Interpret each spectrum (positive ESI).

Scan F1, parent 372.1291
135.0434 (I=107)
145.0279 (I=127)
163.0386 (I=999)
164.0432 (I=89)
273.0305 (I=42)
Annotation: C16H22NO9+; most likely C16H18O9 as [M+NH4]+. No structure assigned. Class: Cinnamic acids and derivatives. RT 2.2 min.
Peak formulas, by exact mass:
- 163.0386 C9H7O3+
- 145.0279 C9H5O2+
- 135.0434 C8H7O2+

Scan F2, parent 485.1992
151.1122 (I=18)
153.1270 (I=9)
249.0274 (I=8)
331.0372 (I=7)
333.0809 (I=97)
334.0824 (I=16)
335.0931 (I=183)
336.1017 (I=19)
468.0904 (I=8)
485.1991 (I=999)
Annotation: C21H34NaO11+; most likely C21H34O11 as [M+Na]+. No structure assigned. RT 3.1 min.
Peak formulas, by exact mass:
- 485.1991 C21H34NaO11+ (precursor)
- 335.0931 C11H20NaO10+
- 333.0809 C13H17O10+
- 153.1270 C10H17O+
- 151.1122 C10H15O+

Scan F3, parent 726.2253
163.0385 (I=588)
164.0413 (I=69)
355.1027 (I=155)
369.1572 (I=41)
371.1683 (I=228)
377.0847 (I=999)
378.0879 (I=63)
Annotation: No annotation. RT 2.3 min.

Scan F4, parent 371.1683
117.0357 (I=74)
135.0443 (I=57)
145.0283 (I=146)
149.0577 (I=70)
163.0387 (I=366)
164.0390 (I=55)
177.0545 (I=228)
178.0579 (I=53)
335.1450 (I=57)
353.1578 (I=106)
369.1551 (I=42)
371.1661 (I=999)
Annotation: Unassigned. RT 2.4 min.

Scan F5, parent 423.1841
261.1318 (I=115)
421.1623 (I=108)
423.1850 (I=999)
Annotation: C16H32NaO11+; most likely C16H32O11 as [M+Na]+. No structure assigned. RT 1.1 min.
Structure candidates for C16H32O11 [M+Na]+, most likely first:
- OCCOCCOCCOCCOCCOC1OC(CO)C(O)C(O)C1O (in silico): 0.14
- something else: 0.86

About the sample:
Source given for the study: food metagenome
Acquired on: maXis
Method: dilution 1x
Material: dill
Title: GFOP - subsets - Qemistree
Repository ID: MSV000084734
